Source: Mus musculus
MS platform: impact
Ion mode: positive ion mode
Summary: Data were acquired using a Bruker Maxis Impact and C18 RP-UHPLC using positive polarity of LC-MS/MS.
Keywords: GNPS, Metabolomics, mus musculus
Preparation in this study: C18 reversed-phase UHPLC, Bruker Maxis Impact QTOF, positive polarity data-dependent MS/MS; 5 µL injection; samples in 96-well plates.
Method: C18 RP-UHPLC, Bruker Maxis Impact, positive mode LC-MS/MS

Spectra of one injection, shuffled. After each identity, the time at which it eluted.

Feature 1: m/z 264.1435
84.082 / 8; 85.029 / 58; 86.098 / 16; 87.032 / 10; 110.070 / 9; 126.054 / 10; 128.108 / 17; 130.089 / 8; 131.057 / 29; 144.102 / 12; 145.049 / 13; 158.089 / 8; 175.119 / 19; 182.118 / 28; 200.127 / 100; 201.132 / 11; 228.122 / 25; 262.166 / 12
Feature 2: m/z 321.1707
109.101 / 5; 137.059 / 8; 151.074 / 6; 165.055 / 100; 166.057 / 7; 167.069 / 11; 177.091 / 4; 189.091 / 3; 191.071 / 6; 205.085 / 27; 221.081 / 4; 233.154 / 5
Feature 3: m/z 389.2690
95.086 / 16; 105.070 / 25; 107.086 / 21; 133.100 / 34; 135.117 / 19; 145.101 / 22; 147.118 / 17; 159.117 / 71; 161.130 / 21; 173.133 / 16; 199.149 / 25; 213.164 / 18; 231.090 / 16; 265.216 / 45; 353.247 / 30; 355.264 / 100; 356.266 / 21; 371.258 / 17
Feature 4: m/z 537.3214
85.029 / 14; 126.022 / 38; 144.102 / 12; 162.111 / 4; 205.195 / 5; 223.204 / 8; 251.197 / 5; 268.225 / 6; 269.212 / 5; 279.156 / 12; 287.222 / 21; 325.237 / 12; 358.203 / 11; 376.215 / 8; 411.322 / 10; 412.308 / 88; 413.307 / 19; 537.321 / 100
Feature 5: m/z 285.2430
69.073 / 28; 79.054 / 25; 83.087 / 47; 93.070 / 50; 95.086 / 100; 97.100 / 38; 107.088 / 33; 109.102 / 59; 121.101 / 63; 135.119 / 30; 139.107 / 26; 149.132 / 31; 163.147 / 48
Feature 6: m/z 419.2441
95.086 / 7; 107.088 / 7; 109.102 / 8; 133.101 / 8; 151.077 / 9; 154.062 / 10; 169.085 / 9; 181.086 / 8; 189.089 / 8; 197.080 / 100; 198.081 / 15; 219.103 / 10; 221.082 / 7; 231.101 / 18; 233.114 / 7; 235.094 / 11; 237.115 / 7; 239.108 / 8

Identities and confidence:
1 (264.1435): acylcarnitine; CAR 4:0;O2; C11H21NO6; [M+H]+. Retention time: 24 s.
Peaks:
  228.122: C11H18NO4+ (loss of 2 H2O)
  200.127: C10H18NO3+ (loss of CH2O2 + H2O)
  182.118: C10H16NO2+ (loss of CH6O4)
  145.049: C6H9O4+
  144.102: C7H14NO2+
  128.108: C7H14NO+
  126.054: C6H8NO2+
  86.098: C5H12N+
  85.029: C4H5O2+
  84.082: C5H10N+
2 (321.1707): Ion formula probably C18H25O5+. Retention time: 304 s.
Peaks:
  233.154: C15H21O2+ (loss of C3H4O3)
  205.085: C12H13O3+
  191.071: C11H11O3+
  167.069: C9H11O3+
  165.055: C9H9O3+
  151.074: C9H11O2+
  137.059: C8H9O2+
  109.101: C8H13+
3 (389.2690): Level 3: related to the [M+H-2H2O]+ ion of 1beta,3alpha,7alpha-Trihydroxy-5beta-cholan-24-oic Acid, CC(CCC(=O)O)C1CCC2C3C(O)CC4CC(O)CC(O)C4(C)C3CCC12C, with +O (+15.9949 Da). Ion formula C24H37O4+. The link is tentative. Retention time: 330 s.
Peaks:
  371.258: C24H35O3+ (loss of H2O)
  353.247: C24H33O2+ (loss of 2 H2O)
  213.164: C16H21+
  199.149: C15H19+
  173.133: C13H17+
  159.117: C12H15+
  147.118: C11H15+
  145.101: C11H13+
  135.117: C10H15+
  133.100: C10H13+
  107.086: C8H11+
  105.070: C8H9+
  95.086: C7H11+
4 (537.3214): Likely formula C25H48N2O8S ([M+H]+, ion C25H49N2O8S+). Class: Fatty Acyls. Retention time: 276 s.
Structure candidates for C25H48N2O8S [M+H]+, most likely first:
  0.22 C[N+](C)(C)CC(CC(=O)[O-])OC(=O)CCCCCCCCCCCCCCC(=O)NCCS(=O)(=O)O (in silico)
  0.78 not listed
Peaks:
  537.321: precursor
  413.307: C24H45O3S+
  412.308: C23H42NO5+
  411.322: C23H43N2O4+
  376.215: C18H34NO5S+
  358.203: C18H32NO4S+
  325.237: C19H33O4+
  287.222: C16H31O4+
  269.212: C16H29O3+
  268.225: C16H30NO2+
  251.197: C11H27N2O4+
  223.204: C15H27O+
  205.195: C15H25+
  162.111: C7H16NO3+
  144.102: C7H14NO2+
  126.022: C2H8NO3S+
  85.029: C4H5O2+
5 (285.2430): Ion formula C17H33O3+; adduct and structure open. Retention time: 435 s.
Peaks:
  149.132: C11H17+
  121.101: C9H13+
  109.102: C8H13+
  97.100: C7H13+
  95.086: C7H11+
  93.070: C7H9+
  83.087: C6H11+
  79.054: C6H7+
6 (419.2441): Ion formula C24H35O6+; adduct and structure open. Class: Prenol lipids. Retention time: 414 s.
Peaks:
  235.094: C13H15O4+
  231.101: C14H15O3+
  221.082: C12H13O4+
  219.103: C13H15O3+
  197.080: C10H13O4+
  189.089: C12H13O2+
  181.086: C10H13O3+
  169.085: C9H13O3+
  133.101: C10H13+
  109.102: C8H13+
  95.086: C7H11+
